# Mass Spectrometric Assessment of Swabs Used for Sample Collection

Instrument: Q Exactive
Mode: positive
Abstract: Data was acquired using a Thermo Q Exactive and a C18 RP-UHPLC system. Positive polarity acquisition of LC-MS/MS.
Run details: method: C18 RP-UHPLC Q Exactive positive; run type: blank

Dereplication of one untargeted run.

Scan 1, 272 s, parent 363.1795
81.070 10 C6H9+
93.070 7 C7H9+
95.086 6 C7H11+
99.044 8 C5H7O2+
107.086 9 C8H11+
109.065 8 C7H9O+
109.101 7 C8H13+
149.023 45 C8H5O3+
193.050 45 C10H9O4+
257.117 15 C16H17O3+
275.128 9 C16H19O4+
301.145 8 C18H21O4+
319.154 44 C18H23O5+
363.179 100 C20H27O6+ (precursor)
Result: Composition C20H27O6+; not identified further. Estimated probability 0.99.

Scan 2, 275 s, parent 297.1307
67.055 25 C5H7+
81.070 25 C6H9+
93.070 23 C7H9+
95.086 100 C7H11+
107.086 34 C8H11+
109.101 23 C8H13+
125.096 30 C8H13O+
137.096 18 C9H13O+
153.091 21 C9H13O2+
155.107 42 C9H15O2+
161.013 30
237.110 32 C11H18NaO4+
269.106 31
297.131 76 C13H22NaO6+ (precursor)
Result: Composition C13H22NaO6+; not identified further. This ion alone may not settle the call. Estimated probability 0.91.

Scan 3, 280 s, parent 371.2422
55.055 31 C4H7+
67.055 69 C5H7+
69.070 9 C5H9+
79.054 24 C6H7+
81.070 21 C6H9+
83.086 27 C6H11+
95.086 11 C7H11+
97.101 52 C7H13+
107.086 25 C8H11+
109.101 100 C8H13+
125.096 54 C8H13O+
155.107 12 C9H15O2+
173.118 25 C9H17O3+
371.243 36 C20H35O6+ (precursor)
Result: Likely formula C20H34O6 ([M+H]+, ion C20H35O6+). Estimated probability 0.79.

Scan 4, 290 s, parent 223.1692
67.055 29 C5H7+
81.070 68 C6H9+
83.086 18 C6H11+
93.070 31 C7H9+
95.086 100 C7H11+
107.086 38 C8H11+
109.101 34 C8H13+
121.101 32 C9H13+
149.133 45 C11H17+
163.112 17 C11H15O+
187.148 17 C14H19+
205.122 29
205.159 19 C14H21O+
223.168 46 C14H23O2+ (precursor)
Result: Composition C14H23O2+; not identified further. Estimated probability 1.00.

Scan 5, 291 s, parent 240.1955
67.055 21 C5H7+
71.086 22 C5H11+
81.070 69 C6H9+
83.086 18 C6H11+
93.070 20 C7H9+
95.086 100 C7H11+
99.080 30 C6H11O+
107.086 25 C8H11+
109.101 36 C8H13+
121.101 42 C9H13+
135.117 18 C10H15+
187.148 21 C14H19+
223.169 21 C14H23O2+
240.196 22 C14H26NO2+ (precursor)
Result: Composition C14H26NO2+; not identified further. Estimated probability 0.99.

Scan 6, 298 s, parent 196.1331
69.070 9 C5H9+
81.070 5 C6H9+
82.065 34 C5H8N+
94.065 15 C6H8N+
108.081 4 C7H10N+
113.964 16
131.974 9
150.128 100 C10H16N+
196.133 85 C11H18NO2+ (precursor)
Result: Composition C11H18NO2+; not identified further. Estimated probability 1.00.

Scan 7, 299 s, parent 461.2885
85.065 20 C5H9O+
93.070 38 C7H9+
95.049 22 C6H7O+
95.086 38 C7H11+
99.044 39 C5H7O2+
107.086 60 C8H11+
109.101 39 C8H13+
121.101 23 C9H13+
125.096 100 C8H13O+
127.112 44 C8H15O+
133.102 35 C10H13+
145.102 20 C11H13+
149.096 37 C10H13O+
159.117 21 C12H15+
Result: Composition C27H41O6+; not identified further. Estimated probability 0.93.

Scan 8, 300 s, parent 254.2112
57.070 16 C4H9+
67.055 18 C5H7+
69.070 24 C5H9+
71.086 16 C5H11+
81.070 27 C6H9+
83.086 21 C6H11+
95.086 50 C7H11+
107.086 16 C8H11+
109.101 35 C8H13+
121.101 22 C9H13+
135.117 26 C10H15+
152.143 17 C10H18N+
208.206 46 C14H26N+
254.212 100 C15H28NO2+ (precursor)
Result: Composition C15H28NO2+; not identified further. Estimated probability 0.99.

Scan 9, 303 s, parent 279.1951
67.055 63 C5H7+
71.086 32 C5H11+
81.070 97 C6H9+
93.070 23 C7H9+
95.049 39 C6H7O+
95.086 85 C7H11+
99.080 26 C6H11O+
107.086 23 C8H11+
109.101 44 C8H13+
123.117 26 C9H15+
151.112 65 C10H15O+
163.112 35 C11H15O+
261.185 26 C17H25O2+
279.195 100 C17H27O3+ (precursor)
Result: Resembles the [M+H]+ spectrum of FA 18:3;O (m/z 295.2268); the precursor differs by -CH4. That gives C17H26O3 ([M+H]+). The link is tentative.

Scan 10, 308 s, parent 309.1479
105.070 27 C8H9+
107.049 76 C7H7O+
133.065 76 C9H9O+
137.060 100 C8H9O2+
147.044 31 C9H7O2+
147.080 29 C10H11O+
161.060 56 C10H9O2+
162.068 89 C10H10O2+•
185.096 31 C13H13O+
229.086 28 C14H13O3+
235.076 63 C16H11O2+
267.102 31 C17H15O3+
291.195 50
309.148 96 C20H21O3+ (precursor)
Result: Composition C20H21O3+; not identified further. Estimated probability 0.98.

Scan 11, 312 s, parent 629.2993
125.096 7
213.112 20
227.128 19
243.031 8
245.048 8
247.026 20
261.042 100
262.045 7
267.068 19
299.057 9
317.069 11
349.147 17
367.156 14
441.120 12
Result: Unknown.

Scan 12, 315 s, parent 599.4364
57.034 11 C3H5O+
59.050 100 C3H7O+
115.075 6 C6H11O2+
117.091 30 C6H13O2+
175.133 8 C9H19O3+
Result: Level 2: PPG (10) | C30H62O11 | [M+H]+ | CC(O)COC(C)COC(C)COC(C)COC(C)COC(C)COC(C)COC(C)COC(C)COC(C)CO A positional isomer or stereoisomer could give the same spectrum.

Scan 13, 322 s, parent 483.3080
57.070 3 C4H9+
69.070 3 C5H9+
71.086 8 C5H11+
81.070 6 C6H9+
83.086 5 C6H11+
87.044 3 C4H7O2+
89.060 15
93.070 3 C7H9+
107.085 4 C8H11+
109.101 6 C8H13+
119.086 3 C9H11+
125.000 3
133.086 3
483.309 100 C28H44NaO5+ (precursor)
Result: Likely formula C28H44O5 ([M+Na]+, ion C28H44NaO5+). Estimated probability 0.91.

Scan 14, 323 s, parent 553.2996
55.055 17 C4H7+
67.055 13 C5H7+
83.086 30 C6H11+
97.101 38 C7H13+
107.086 14 C8H11+
111.080 14 C7H11O+
125.096 47 C8H13O+
139.075 60 C8H11O2+
153.091 100 C9H13O2+
175.097 15 C8H15O4+
189.112 36 C9H17O4+
213.112 13 C11H17O4+
227.128 33 C12H19O4+
365.196 18 C20H29O6+
Result: Ion formula probably C29H45O10+. This ion alone may not settle the call. Estimated probability 0.75.

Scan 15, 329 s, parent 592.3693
55.055 25 C4H7+
67.055 29 C5H7+
71.086 16 C5H11+
81.070 37 C6H9+
89.060 49 C4H9O2+
95.086 25 C7H11+
97.101 56 C7H13+
107.086 38 C8H11+
125.096 100 C8H13O+
189.113 73 C9H17O4+
227.128 82 C12H19O4+
369.228 31 C20H33O6+
387.237 32 C20H35O7+
415.233 30 C21H35O8+
Result: Likely formula C29H50O11 ([M+NH4]+, ion C29H54NO11+). Estimated probability 0.94.

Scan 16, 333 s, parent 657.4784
57.034 10 C3H5O+
59.050 100 C3H7O+
115.075 6 C6H11O2+
117.091 29 C6H13O2+
175.133 8 C9H19O3+
227.128 11 C12H19O4+
261.042 15
Result: Best structure, with high confidence: PPG (11), CC(O)COC(C)COC(C)COC(C)COC(C)COC(C)COC(C)COC(C)COC(C)COC(C)COC(C)CO (C33H68O12, [M+H]+). Likely class: Organooxygen compounds. Estimated probability 0.91.
Possible structures for C33H68O12 [M+H]+ (probability): 0.91 PPG (11), CC(O)COC(C)COC(C)COC(C)COC(C)COC(C)COC(C)COC(C)COC(C)COC(C)COC(C)CO; 0.09 other

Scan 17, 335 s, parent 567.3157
55.055 8 C4H7+
67.055 9 C5H7+
79.054 8 C6H7+
83.086 9 C6H11+
97.101 32 C7H13+
107.086 12 C8H11+
125.096 38 C8H13O+
153.091 100 C9H13O2+
163.075 7 C10H11O2+
171.102 7 C9H15O3+
189.112 29 C9H17O4+
227.128 26 C12H19O4+
305.174 7 C18H25O4+
379.212 16 C21H31O6+
Result: Ion formula probably C30H47O10+. This ion alone may not settle the call. Estimated probability 0.86.

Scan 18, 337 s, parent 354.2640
81.070 24 C6H9+
83.086 16 C6H11+
95.086 25 C7H11+
100.112 100 C6H14N+
109.102 21 C8H13+
121.029 19 C7H5O2+
142.123 30 C8H16NO+
154.123 75 C9H16NO+
172.133 56 C9H18NO2+
196.133 31 C11H18NO2+
277.216 17 C18H29O2+
294.242 27 C18H32NO2+
336.252 16
354.268 23 C20H36NO4+ (precursor)
Result: Composition C20H36NO4+; not identified further. Estimated probability 1.00.

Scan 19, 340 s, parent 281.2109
67.055 17
71.087 33
81.071 17
93.070 15 C7H9+
95.049 12 C6H7O+
95.086 15 C7H11+
99.080 26 C6H11O+
107.086 9 C8H11+
109.101 16 C8H13+
137.096 15 C9H13O+
147.117 9 C11H15+
151.112 47 C10H15O+
263.201 72 C17H27O2+
281.211 100 C17H29O3+ (precursor)
Result: Likely formula C17H28O3 ([M+H]+, ion C17H29O3+). Estimated probability 0.90.
Possible structures for C17H28O3 [M+H]+ (probability): 0.34 5-Pentyl-2-furanoctanoic acid, CCCCCc1ccc(CCCCCCCC(=O)O)o1; 0.66 other

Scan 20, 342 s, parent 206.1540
71.086 51 C5H11+
81.070 11 C6H9+
93.070 10 C7H9+
95.086 10 C7H11+
99.080 32 C6H11O+
107.086 11 C8H11+
115.964 11
121.101 12 C9H13+
133.102 12 C10H13+
147.116 11 C11H15+
149.096 12 C10H13O+
164.144 35 C11H18N+
189.163 12
206.154 100 C13H20NO+ (precursor)
Result: Composition C13H20NO+; not identified further. Estimated probability 0.93.

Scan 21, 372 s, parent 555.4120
55.055 10 C4H7+
57.070 34 C4H9+
59.050 11 C3H7O+
71.086 41 C5H11+
83.086 11 C6H11+
85.101 26 C6H13+
87.044 10 C4H7O2+
89.060 100 C4H9O2+
95.086 7 C7H11+
97.101 14 C7H13+
109.101 11 C8H13+
125.096 16 C8H13O+
133.086 44 C6H13O3+
177.113 11 C8H17O4+
Result: Likely formula C28H58O10 ([M+H]+, ion C28H59O10+). Estimated probability 0.93.
Possible structures for C28H58O10 [M+H]+ (probability): 0.52 CCCCCCCCCCOCCOCCOCCOCCOCCOCCOCCOCCOCCO; 0.06 CC(C)CCCCCCCOCCOCCOCCOCCOCCOCCOCCOCCOCCO; 0.42 other

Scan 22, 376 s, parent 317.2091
57.070 1 C4H9+
69.070 1 C5H9+
71.086 1 C5H11+
81.070 2 C6H9+
93.070 1 C7H9+
95.049 1 C6H7O+
95.086 2 C7H11+
99.081 1 C6H11O+
105.034 14 C7H5O+
107.085 1 C8H11+
109.101 1 C8H13+
163.075 4 C10H11O2+
257.187 1 C16H26NaO+
317.209 100 C18H30NaO3+ (precursor)
Result: Composition C18H30NaO3+; not identified further. This ion alone may not settle the call. Estimated probability 0.93.

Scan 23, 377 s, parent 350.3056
57.070 23 C4H9+
67.055 22 C5H7+
69.070 15 C5H9+
71.086 18 C5H11+
81.070 35 C6H9+
93.070 23 C7H9+
95.086 32 C7H11+
107.086 19 C8H11+
109.101 14 C8H13+
193.159 23 C13H21O+
309.151 16
327.161 16
333.279 100 C22H37O2+
350.307 14 C22H40NO2+ (precursor)
Result: Composition C22H40NO2+; not identified further. Estimated probability 1.00.

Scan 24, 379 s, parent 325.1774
98.984 20 H4O4P+
138.979 41 C2H4O5P+
156.990 100 C2H6O6P+
213.052 35 C6H14O6P+
Result: Likely formula C14H29O6P ([M+H]+, ion C14H30O6P+). Likely class: Organic phosphonic acids and derivatives. Estimated probability 0.90.

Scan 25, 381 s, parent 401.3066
81.070 22 C6H9+
95.086 13 C7H11+
107.085 9 C8H11+
109.101 12 C8H13+
121.101 9 C9H13+
125.096 9 C8H13O+
133.101 11 C10H13+
135.117 10 C10H15+
147.117 9 C11H15+
157.101 9 C12H13+
159.117 9 C12H15+
175.112 11 C12H15O+
383.294 10 C26H39O2+
401.306 100 C26H41O3+ (precursor)
Result: Composition C26H41O3+; not identified further. Estimated probability 0.99.

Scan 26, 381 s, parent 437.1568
57.071 35 C4H9+
67.055 22 C5H7+
71.086 30 C5H11+
81.070 19 C6H9+
85.101 29 C6H13+
89.060 80 C4H9O2+
97.101 19 C7H13+
105.034 41 C7H5O+
109.101 28 C8H13+
133.086 39 C6H13O3+
163.076 20 C10H11O2+
163.112 23 C11H15O+
227.129 19 C12H19O4+
437.157 100 C23H26NaO7+ (precursor)
Result: Likely formula C23H26O7 ([M+Na]+, ion C23H26NaO7+). Estimated probability 0.91.

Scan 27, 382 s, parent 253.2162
57.070 55 C4H9+
67.055 42 C5H7+
69.070 55 C5H9+
71.049 64 C4H7O+
81.070 74 C6H9+
85.065 40 C5H9O+
93.070 37 C7H9+
95.086 100 C7H11+
97.101 30 C7H13+
109.101 56 C8H13+
133.101 46 C10H13+
135.117 37 C10H15+
150.984 49
253.218 30 C16H29O2+ (precursor)
Result: Composition C16H29O2+; not identified further. Estimated probability 1.00.

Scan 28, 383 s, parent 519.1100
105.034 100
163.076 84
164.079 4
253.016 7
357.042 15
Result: Unknown.

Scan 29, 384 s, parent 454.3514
57.070 5 C4H9+
81.070 9 C6H9+
82.065 9 C5H8N+
89.060 17
94.065 11 C6H8N+
108.081 6 C7H10N+
124.076 16 C7H10NO+
133.086 5
136.076 9 C8H10NO+
142.086 58 C7H12NO2+
154.086 100 C8H12NO2+
155.071 6 C8H11O3+
163.133 5 C8H19O3+
172.097 11 C8H14NO3+
Result: Ion formula probably C26H48NO5+. This ion alone may not settle the call. Estimated probability 0.85.

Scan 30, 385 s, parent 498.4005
57.070 38 C4H9+
69.070 8 C5H9+
71.086 42 C5H11+
81.070 5 C6H9+
85.101 34 C6H13+
87.044 11 C4H7O2+
89.060 100 C4H9O2+
95.086 7 C7H11+
97.101 8 C7H13+
121.065 8 C8H9O+
133.086 57 C6H13O3+
177.112 13 C8H17O4+
327.200 7 C14H31O8+
481.376 9
Result: Likely formula C25H52O8 ([M+NH4]+, ion C25H56NO8+). Likely class: Organooxygen compounds. Estimated probability 0.98.
Possible structures for C25H52O8 [M+NH4]+ (probability): 0.47 CCCCCCCCCCCOCCOCCOCCOCCOCCOCCOCCO; 0.53 other

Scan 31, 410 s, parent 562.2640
57.070 5 C4H9+
71.086 5 C5H11+
89.060 11 C4H9O2+
105.034 41 C7H5O+
127.075 5 C7H11O2+
133.086 5 C6H13O3+
149.060 87 C9H9O2+
163.075 100 C10H11O2+
164.079 5
193.086 14 C11H13O3+
365.160 6 C19H25O7+
Result: Likely formula C29H36O10 ([M+NH4]+, ion C29H40NO10+). Likely class: Benzene and substituted derivatives. Estimated probability 0.90.

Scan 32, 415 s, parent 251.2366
57.034 28 C3H5O+
57.070 26 C4H9+
67.055 34 C5H7+
69.070 55 C5H9+
71.086 22 C5H11+
81.070 56 C6H9+
83.086 33 C6H11+
95.086 91 C7H11+
109.101 40 C8H13+
121.101 23 C9H13+
135.117 22 C10H15+
153.127 40 C10H17O+
169.159 80 C11H21O+
251.237 100 C17H31O+ (precursor)
Result: Likely formula C17H30O ([M+H]+, ion C17H31O+). Estimated probability 0.85.
Possible structures for C17H30O [M+H]+ (probability): 0.11 CCCCCCCCC(=O)C=CC1CCCCC1 (in silico); 0.89 other

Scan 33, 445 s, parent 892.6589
57.070 31 C4H9+
71.086 32 C5H11+
73.065 8 C4H9O+
85.101 24 C6H13+
87.044 18 C4H7O2+
89.060 100 C4H9O2+
117.091 9 C6H13O2+
133.086 52 C6H13O3+
177.112 12 C8H17O4+
Result: Likely formula C44H90O16 ([M+NH4]+, ion C44H94NO16+). Likely class: Organooxygen compounds. Estimated probability 0.94.
Possible structures for C44H90O16 [M+NH4]+ (probability): 0.30 CCCCCCCCCCCCCCOCCOCCOCCOCCOCCOCCOCCOCCOCCOCCOCCOCCOCCOCCOCCO; 0.70 other
